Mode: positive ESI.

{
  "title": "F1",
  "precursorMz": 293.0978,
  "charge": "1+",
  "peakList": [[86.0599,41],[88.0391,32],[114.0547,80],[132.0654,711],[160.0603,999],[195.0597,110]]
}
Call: Putatively EDTA (C10H16N2O8, [M+H]+): O=C(O)CN(CCN(CC(=O)O)CC(=O)O)CC(=O)O. It comes off at 0.9 min.
Fragment ions: 160.0603 C6H10NO4+ (piece *CCN(CC(=O)O)CC(=O)O); 132.0654 C5H10NO3+; 114.0547 C5H8NO2+; 88.0391 C3H6NO2+; 86.0599 C4H8NO+

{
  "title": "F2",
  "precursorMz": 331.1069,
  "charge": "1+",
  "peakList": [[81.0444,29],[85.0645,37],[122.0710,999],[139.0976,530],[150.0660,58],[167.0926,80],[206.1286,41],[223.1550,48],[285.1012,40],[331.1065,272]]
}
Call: Likely formula C12H18N4O5S ([M+H]+, ion C12H19N4O5S+). It comes off at 1.1 min.
Fragment ions: 331.1065 precursor; 285.1012 C11H17N4O3S+; 223.1550 C11H19N4O+; 206.1286 C11H16N3O+; 167.0926 C7H11N4O+; 150.0660 C7H8N3O+; 139.0976 C6H11N4+; 122.0710 C6H8N3+
Ranked candidates for C12H18N4O5S [M+H]+: 34% CC(=C(CCO)S(=O)(=O)O)N(C=O)Cc1cnc(C)nc1N; 66% not listed

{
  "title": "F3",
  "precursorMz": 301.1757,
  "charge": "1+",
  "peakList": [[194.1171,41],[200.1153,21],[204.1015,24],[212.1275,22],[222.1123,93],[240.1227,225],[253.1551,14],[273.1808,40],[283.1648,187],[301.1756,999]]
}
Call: Composition C14H25N2O5+; not identified further. It comes off at 1.2 min.
Fragment ions: 301.1756 precursor; 283.1648 C14H23N2O4+; 273.1808 C13H25N2O4+; 240.1227 C12H18NO4+; 222.1123 C12H16NO3+; 212.1275 C11H18NO3+; 204.1015 C12H14NO2+; 194.1171 C11H16NO2+

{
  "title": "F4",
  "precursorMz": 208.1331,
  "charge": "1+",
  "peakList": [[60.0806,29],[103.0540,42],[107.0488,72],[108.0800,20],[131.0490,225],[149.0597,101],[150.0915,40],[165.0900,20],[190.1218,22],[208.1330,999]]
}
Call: Composition C12H18NO2+; not identified further. It comes off at 1.9 min.
Fragment ions: 208.1330 precursor; 190.1218 C12H16NO+; 165.0900 C10H13O2+; 150.0915 C9H12NO+; 149.0597 C9H9O2+; 131.0490 C9H7O+; 108.0800 C7H10N+; 107.0488 C7H7O+; 103.0540 C8H7+; 60.0806 C3H10N+

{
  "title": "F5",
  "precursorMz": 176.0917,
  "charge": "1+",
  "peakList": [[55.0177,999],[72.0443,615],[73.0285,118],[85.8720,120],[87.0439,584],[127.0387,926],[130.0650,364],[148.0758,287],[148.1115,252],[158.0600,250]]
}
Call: Composition C7H14NO4+; not identified further. It comes off at 1.9 min.
Fragment ions: 127.0387 C6H7O3+; 87.0439 C4H7O2+; 73.0285 C3H5O2+; 72.0443 C3H6NO+; 55.0177 C3H3O+

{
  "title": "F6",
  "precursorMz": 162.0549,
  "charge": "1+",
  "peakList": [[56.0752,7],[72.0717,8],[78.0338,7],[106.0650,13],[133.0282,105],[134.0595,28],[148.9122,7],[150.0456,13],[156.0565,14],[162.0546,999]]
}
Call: Composition C9H8NO2+; not identified further. It comes off at 2.1 min.
Fragment ions: 162.0546 precursor; 134.0595 C8H8NO+; 133.0282 C8H5O2+; 106.0650 C7H8N+; 78.0338 C5H4N+
Ranked candidates: 7% 2-(methylcarbamoyl)benzoic acid, CNC(=O)c1ccccc1C(=O)O as [M+H-H2O]+; 5% N-Methylphthalimide, CN1C(=O)c2ccccc2C1=O as [M+H]+; 4% Hippuric acid, O=C(O)CNC(=O)c1ccccc1 as [M+H-H2O]+; 84% not listed

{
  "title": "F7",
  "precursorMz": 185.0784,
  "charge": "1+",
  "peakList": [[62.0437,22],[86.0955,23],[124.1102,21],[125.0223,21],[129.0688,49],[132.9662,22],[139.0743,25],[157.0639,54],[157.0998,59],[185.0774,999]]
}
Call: No annotation. It comes off at 3.9 min.

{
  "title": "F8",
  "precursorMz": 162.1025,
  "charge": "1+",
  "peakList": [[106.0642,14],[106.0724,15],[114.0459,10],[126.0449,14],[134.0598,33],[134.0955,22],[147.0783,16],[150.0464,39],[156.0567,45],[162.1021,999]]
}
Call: No annotation. It comes off at 4.8 min.

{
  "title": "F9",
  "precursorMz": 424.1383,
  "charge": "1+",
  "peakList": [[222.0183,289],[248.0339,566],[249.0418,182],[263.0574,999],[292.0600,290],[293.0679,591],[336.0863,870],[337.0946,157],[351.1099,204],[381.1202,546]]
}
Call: The ion is best explained as C23H22NO7+. It comes off at 5.1 min.
Fragment ions: 381.1202 C21H19NO6+•; 351.1099 C20H17NO5+•; 337.0946 C19H15NO5+•; 336.0863 C19H14NO5+; 293.0679 C17H11NO4+•; 292.0600 C17H10NO4+; 263.0574 C16H9NO3+•

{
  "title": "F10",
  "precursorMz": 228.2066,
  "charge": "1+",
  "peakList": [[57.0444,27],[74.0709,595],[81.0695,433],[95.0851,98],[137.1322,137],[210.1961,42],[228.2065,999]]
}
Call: Likely formula C12H25N3O ([M+H]+, ion C12H26N3O+). It comes off at 5.3 min.
Fragment ions: 228.2065 precursor; 210.1961 C12H24N3+; 137.1322 C10H17+; 95.0851 C7H11+; 81.0695 C6H9+; 57.0444 C2H5N2+

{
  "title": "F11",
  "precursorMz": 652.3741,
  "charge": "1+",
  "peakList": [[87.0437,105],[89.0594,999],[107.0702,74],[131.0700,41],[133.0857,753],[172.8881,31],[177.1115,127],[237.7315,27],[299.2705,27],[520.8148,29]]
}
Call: Likely formula C27H54O16 ([M+NH4]+, ion C27H58NO16+). Class: Organooxygen compounds. It comes off at 6.3 min.
Fragment ions: 177.1115 C8H17O4+; 133.0857 C6H13O3+; 131.0700 C6H11O3+; 107.0702 C4H11O3+; 89.0594 C4H9O2+; 87.0437 C4H7O2+
Ranked candidates for C27H54O16 [M+NH4]+: 13% OCCOCCOCCOCCOCCOCCOCCOCCOCCOCCOCCOC1OCC(O)C(O)C1O (in silico); 3% OCCOCCOCCOCCOCCOCCOCCOCCOCCOCCOCCOC1OC(CO)C(O)C1O (in silico); 3% COC(=O)C(O)C(O)COCCOCCOCCOCCOCCOCCOCCOCCOCCOCCOCCO (in silico); 81% not listed

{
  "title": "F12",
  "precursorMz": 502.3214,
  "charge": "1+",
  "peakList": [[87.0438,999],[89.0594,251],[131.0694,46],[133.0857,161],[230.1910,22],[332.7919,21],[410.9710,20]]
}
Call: Likely formula C22H44O11 ([M+NH4]+, ion C22H48NO11+). It comes off at 7.3 min.
Fragment ions: 133.0857 C6H13O3+; 131.0694 C6H11O3+; 89.0594 C4H9O2+; 87.0438 C4H7O2+
Ranked candidates: 42% CCOCCOCCOCCOCCOCCOCCOCCOCCOCCOC(C)=O as [M+NH4]+; 20% NCCOCCOCCOCCOCCOCCOCCOCCOCCOCCOCCO as [M+H]+; 4% CC(C)(C)OC(=O)COCCOCCOCCOCCOCCOCCOCCOCCO as [M+NH4]+; 4% C=COCCOCCOCCOCCOCCOCCOCCOCCOCCOCCO as [M+NH4]+; 30% not listed

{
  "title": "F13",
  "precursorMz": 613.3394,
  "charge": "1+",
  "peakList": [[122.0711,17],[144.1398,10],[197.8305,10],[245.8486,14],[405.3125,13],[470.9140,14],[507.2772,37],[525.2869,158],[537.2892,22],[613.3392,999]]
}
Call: HO-PEG13-OH, OCCOCCOCCOCCOCCOCCOCCOCCOCCOCCOCCOCCOCCO; C26H54O14, [M+Na]+. No standard was run. Class: Organooxygen compounds. This ion alone may not settle the call. It comes off at 7.4 min.
Fragment ions: 613.3392 precursor; 525.2869 C22H46NaO12+

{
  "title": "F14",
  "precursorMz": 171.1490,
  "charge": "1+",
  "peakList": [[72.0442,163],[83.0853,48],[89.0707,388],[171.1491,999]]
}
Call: Likely formula C9H18N2O ([M+H]+, ion C9H19N2O+). It comes off at 7.9 min.
Fragment ions: 171.1491 precursor; 89.0707 C3H9N2O+; 83.0853 C6H11+; 72.0442 C3H6NO+
Ranked candidates for C9H18N2O [M+H]+: 28% 3-Cyclohexyl-1,1-dimethylurea, CN(C)C(=O)NC1CCCCC1; 72% not listed

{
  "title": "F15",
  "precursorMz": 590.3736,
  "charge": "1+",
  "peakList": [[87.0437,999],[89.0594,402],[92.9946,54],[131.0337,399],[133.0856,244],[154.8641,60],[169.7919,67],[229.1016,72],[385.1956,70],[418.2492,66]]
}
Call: Likely formula C26H52O13 ([M+NH4]+, ion C26H56NO13+). It comes off at 8.1 min.
Fragment ions: 133.0856 C6H13O3+; 131.0337 C5H7O4+; 89.0594 C4H9O2+; 87.0437 C4H7O2+
Ranked candidates for C26H52O13 [M+NH4]+: 13% CC(C)(C)OC(=O)COCCOCCOCCOCCOCCOCCOCCOCCOCCOCCO; 11% CCOCCOCCOCCOCCOCCOCCOCCOCCOCCOCCOCCC(=O)OC; 10% CCOCCOCCOCCOCCOCCOCCOCCOCCOCCOCCOCCOC(C)=O; 66% not listed

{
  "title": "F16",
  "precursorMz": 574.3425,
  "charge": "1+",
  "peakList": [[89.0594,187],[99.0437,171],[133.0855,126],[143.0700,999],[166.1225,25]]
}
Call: Likely formula C25H48O13 ([M+NH4]+, ion C25H52NO13+). It comes off at 8.2 min.
Fragment ions: 143.0700 C7H11O3+; 133.0855 C6H13O3+; 99.0437 C5H7O2+; 89.0594 C4H9O2+
Ranked candidates for C25H48O13 [M+NH4]+: 20% C=CC(=O)OCCOCCOCCOCCOCCOCCOCCOCCOCCOCCOCCO; 13% CC(=O)CCC(=O)OCCOCCOCCOCCOCCOCCOCCOCCOCCOCCO (in silico); 67% not listed

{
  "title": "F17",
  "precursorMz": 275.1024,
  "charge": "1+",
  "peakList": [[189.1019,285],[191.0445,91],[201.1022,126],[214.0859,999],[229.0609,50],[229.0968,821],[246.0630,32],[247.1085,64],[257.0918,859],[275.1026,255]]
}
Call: Likely formula C14H14N2O4 ([M+H]+, ion C14H15N2O4+). It comes off at 8.6 min.
Fragment ions: 275.1026 precursor; 257.0918 C14H13N2O3+; 229.0968 C13H13N2O2+; 229.0609 C12H9N2O3+; 214.0859 C13H12NO2+; 201.1022 C12H13N2O+; 191.0445 C9H7N2O3+; 189.1019 C11H13N2O+

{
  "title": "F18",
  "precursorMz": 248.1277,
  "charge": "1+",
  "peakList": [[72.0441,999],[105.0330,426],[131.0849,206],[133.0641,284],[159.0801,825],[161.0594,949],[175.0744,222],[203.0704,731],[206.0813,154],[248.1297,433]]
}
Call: Likely formula C14H17NO3 ([M+H]+, ion C14H18NO3+). It comes off at 8.8 min.
Fragment ions: 248.1297 precursor; 206.0813 C11H12NO3+; 203.0704 C12H11O3+; 175.0744 C11H11O2+; 161.0594 C10H9O2+; 159.0801 C11H11O+; 133.0641 C9H9O+; 131.0849 C10H11+; 105.0330 C7H5O+; 72.0441 C3H6NO+

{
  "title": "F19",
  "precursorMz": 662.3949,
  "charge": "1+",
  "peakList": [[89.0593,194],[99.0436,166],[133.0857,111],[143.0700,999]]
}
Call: Likely formula C29H56O15 ([M+NH4]+, ion C29H60NO15+). It comes off at 8.8 min.
Fragment ions: 143.0700 C7H11O3+; 133.0857 C6H13O3+; 99.0436 C5H7O2+; 89.0593 C4H9O2+
Ranked candidates for C29H56O15 [M+NH4]+: 19% C=CC(=O)OCCOCCOCCOCCOCCOCCOCCOCCOCCOCCOCCOCCOCCO; 10% CC(=O)CCC(=O)OCCOCCOCCOCCOCCOCCOCCOCCOCCOCCOCCOCCO (in silico); 71% not listed

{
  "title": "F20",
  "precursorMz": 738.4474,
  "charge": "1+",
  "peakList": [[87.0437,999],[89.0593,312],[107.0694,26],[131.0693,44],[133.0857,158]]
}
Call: Likely formula C32H64O17 ([M+NH4]+, ion C32H68NO17+). Class: Organooxygen compounds. It comes off at 9.2 min.
Fragment ions: 133.0857 C6H13O3+; 131.0693 C6H11O3+; 89.0593 C4H9O2+; 87.0437 C4H7O2+
Ranked candidates for C32H64O17 [M+NH4]+: 44% CC(=O)OCCOCCOCCOCCOCCOCCOCCOCCOCCOCCOCCOCCOCCOCCOCCO; 56% not listed

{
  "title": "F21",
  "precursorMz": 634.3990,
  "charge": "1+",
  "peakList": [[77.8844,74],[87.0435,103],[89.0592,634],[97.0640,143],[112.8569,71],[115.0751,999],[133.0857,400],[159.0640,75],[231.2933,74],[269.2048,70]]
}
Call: Likely formula C28H56O14 ([M+NH4]+, ion C28H60NO14+). It comes off at 9.6 min.
Fragment ions: 159.0640 C7H11O4+; 133.0857 C6H13O3+; 115.0751 C6H11O2+; 97.0640 C6H9O+; 89.0592 C4H9O2+; 87.0435 C4H7O2+
Ranked candidates for C28H56O14 [M+NH4]+: 28% CCCC(=O)OCCOCCOCCOCCOCCOCCOCCOCCOCCOCCOCCOCCO; 4% O=C(O)CCCCCOCCOCCOCCOCCOCCOCCOCCOCCOCCOCCOCCO (in silico); 68% not listed

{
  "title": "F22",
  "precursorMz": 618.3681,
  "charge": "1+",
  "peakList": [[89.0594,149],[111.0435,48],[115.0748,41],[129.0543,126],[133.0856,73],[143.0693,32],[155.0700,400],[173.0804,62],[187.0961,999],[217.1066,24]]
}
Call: Likely formula C27H52O14 ([M+NH4]+, ion C27H56NO14+). It comes off at 10.4 min.
Fragment ions: 187.0961 C9H15O4+; 173.0804 C8H13O4+; 155.0700 C8H11O3+; 133.0856 C6H13O3+; 129.0543 C6H9O3+; 115.0748 C6H11O2+; 111.0435 C6H7O2+; 89.0594 C4H9O2+
Ranked candidates for C27H52O14 [M+NH4]+: 9% COC(=O)CCCCC(=O)OCCOCCOCCOCCOCCOCCOCCOCCOCCOCCO (in silico); 8% COCCOCCOCCOCCOCCOCCOCCOCCOCCOCCOC(=O)CCCCC(=O)O; 83% not listed

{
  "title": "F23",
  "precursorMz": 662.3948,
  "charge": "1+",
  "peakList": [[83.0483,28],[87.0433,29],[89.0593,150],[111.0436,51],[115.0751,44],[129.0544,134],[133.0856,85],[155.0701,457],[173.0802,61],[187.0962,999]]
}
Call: Likely formula C29H56O15 ([M+NH4]+, ion C29H60NO15+). It comes off at 10.6 min.
Fragment ions: 187.0962 C9H15O4+; 173.0802 C8H13O4+; 155.0701 C8H11O3+; 133.0856 C6H13O3+; 129.0544 C6H9O3+; 115.0751 C6H11O2+; 111.0436 C6H7O2+; 89.0593 C4H9O2+
Ranked candidates for C29H56O15 [M+NH4]+: 17% COC(=O)CCCCC(=O)OCCOCCOCCOCCOCCOCCOCCOCCOCCOCCOCCO (in silico); 7% COCCOCCOCCOCCOCCOCCOCCOCCOCCOCCOCCOC(=O)CCCCC(=O)O; 76% not listed

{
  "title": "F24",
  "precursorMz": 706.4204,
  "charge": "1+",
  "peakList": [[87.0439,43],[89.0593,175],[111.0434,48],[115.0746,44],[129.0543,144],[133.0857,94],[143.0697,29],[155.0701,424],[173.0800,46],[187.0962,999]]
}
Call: Likely formula C31H60O16 ([M+NH4]+, ion C31H64NO16+). It comes off at 10.8 min.
Fragment ions: 187.0962 C9H15O4+; 173.0800 C8H13O4+; 155.0701 C8H11O3+; 133.0857 C6H13O3+; 129.0543 C6H9O3+; 115.0746 C6H11O2+; 111.0434 C6H7O2+; 89.0593 C4H9O2+; 87.0439 C4H7O2+
Ranked candidates for C31H60O16 [M+NH4]+: 13% COC(=O)CCCCC(=O)OCCOCCOCCOCCOCCOCCOCCOCCOCCOCCOCCOCCO (in silico); 12% COCCOCCOCCOCCOCCOCCOCCOCCOCCOCCOCCOCCOC(=O)CCCCC(=O)O; 75% not listed

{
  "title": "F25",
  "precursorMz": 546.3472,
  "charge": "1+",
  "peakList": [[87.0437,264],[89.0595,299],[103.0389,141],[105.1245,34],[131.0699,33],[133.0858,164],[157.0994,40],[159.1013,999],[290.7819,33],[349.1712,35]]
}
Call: Likely formula C24H48O12 ([M+NH4]+, ion C24H52NO12+). Class: Carboxylic acids and derivatives. It comes off at 11.0 min.
Fragment ions: 159.1013 C8H15O3+; 133.0858 C6H13O3+; 103.0389 C4H7O3+; 89.0595 C4H9O2+; 87.0437 C4H7O2+
Ranked candidates for C24H48O12 [M+NH4]+: 10% CCCCOC(=O)COCCOCCOCCOCCOCCOCCOCCOCCOCCO (in silico); 90% not listed

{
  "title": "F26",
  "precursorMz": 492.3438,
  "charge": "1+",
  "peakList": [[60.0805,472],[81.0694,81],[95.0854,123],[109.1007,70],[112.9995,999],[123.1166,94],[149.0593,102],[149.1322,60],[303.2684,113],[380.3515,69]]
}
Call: Composition C25H51NO6P+; not identified further. It comes off at 11.1 min.
Fragment ions: 380.3515 C24H46NO2+; 149.1322 C11H17+; 149.0593 C9H9O2+; 123.1166 C9H15+; 112.9995 CH6O4P+; 109.1007 C8H13+; 95.0854 C7H11+; 81.0694 C6H9+; 60.0805 C3H10N+

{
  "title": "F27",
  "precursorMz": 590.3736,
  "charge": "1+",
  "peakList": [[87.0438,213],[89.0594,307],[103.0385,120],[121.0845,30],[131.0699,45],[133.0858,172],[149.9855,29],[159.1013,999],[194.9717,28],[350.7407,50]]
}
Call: Likely formula C26H52O13 ([M+NH4]+, ion C26H56NO13+). Class: Carboxylic acids and derivatives. It comes off at 11.2 min.
Fragment ions: 159.1013 C8H15O3+; 133.0858 C6H13O3+; 131.0699 C6H11O3+; 103.0385 C4H7O3+; 89.0594 C4H9O2+; 87.0438 C4H7O2+
Ranked candidates for C26H52O13 [M+NH4]+: 14% CCCCOC(=O)COCCOCCOCCOCCOCCOCCOCCOCCOCCOCCO (in silico); 86% not listed

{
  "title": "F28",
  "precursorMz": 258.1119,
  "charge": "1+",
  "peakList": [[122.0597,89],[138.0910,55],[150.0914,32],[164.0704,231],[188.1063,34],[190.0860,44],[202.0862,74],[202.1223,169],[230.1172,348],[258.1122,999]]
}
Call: Composition C15H16NO3+; not identified further. It comes off at 11.3 min.
Fragment ions: 258.1122 precursor; 230.1172 C14H16NO2+; 202.1223 C13H16NO+; 202.0862 C12H12NO2+; 190.0860 C11H12NO2+; 188.1063 C12H14NO+; 164.0704 C9H10NO2+; 150.0914 C9H12NO+; 138.0910 C8H12NO+; 122.0597 C7H8NO+

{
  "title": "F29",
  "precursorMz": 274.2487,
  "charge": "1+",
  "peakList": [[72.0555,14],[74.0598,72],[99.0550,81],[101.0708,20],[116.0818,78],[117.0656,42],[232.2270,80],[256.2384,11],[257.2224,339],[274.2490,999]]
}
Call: Likely formula C14H31N3O2 ([M+H]+, ion C14H32N3O2+). It comes off at 12.0 min.
Fragment ions: 274.2490 precursor; 257.2224 C14H29N2O2+; 232.2270 C13H30NO2+; 117.0656 C4H9N2O2+; 116.0818 C4H10N3O+; 101.0708 C4H9N2O+; 99.0550 C4H7N2O+; 74.0598 C3H8NO+
Ranked candidates for C14H31N3O2 [M+H]+: 48% 2-(3-decoxy-2-hydroxypropyl)guanidine, CCCCCCCCCCOCC(O)CN=C(N)N; 52% not listed

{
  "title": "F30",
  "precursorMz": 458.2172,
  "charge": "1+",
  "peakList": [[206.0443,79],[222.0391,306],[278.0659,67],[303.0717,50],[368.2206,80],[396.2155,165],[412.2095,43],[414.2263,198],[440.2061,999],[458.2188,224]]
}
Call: Likely formula C25H31NO7 ([M+H]+, ion C25H32NO7+). It comes off at 12.0 min.
Fragment ions: 458.2188 precursor; 440.2061 C25H30NO6+; 414.2263 C24H32NO5+; 412.2095 C24H30NO5+; 396.2155 C24H30NO4+; 368.2206 C23H30NO3+; 278.0659 C13H12NO6+; 222.0391 C10H8NO5+; 206.0443 C10H8NO4+
Ranked candidates for C25H31NO7 [M+H]+: 34% Thallusin, CC1(C)CCCC2(C)C1CCC1(C)OC(C(=O)O)=C(c3ccc(C(=O)O)nc3C(=O)O)CC12; 66% not listed

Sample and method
Source given for the study: environmental samples
Mass spectrometer: Q Exactive
Preparation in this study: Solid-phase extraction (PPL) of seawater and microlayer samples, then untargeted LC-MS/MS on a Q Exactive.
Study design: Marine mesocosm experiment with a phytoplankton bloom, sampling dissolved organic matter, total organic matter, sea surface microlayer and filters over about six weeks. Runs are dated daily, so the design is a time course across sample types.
This injection: material: sea surface microlayer; extract: solid-phase extraction (PPL); setting: seaspray mesocosm
Title: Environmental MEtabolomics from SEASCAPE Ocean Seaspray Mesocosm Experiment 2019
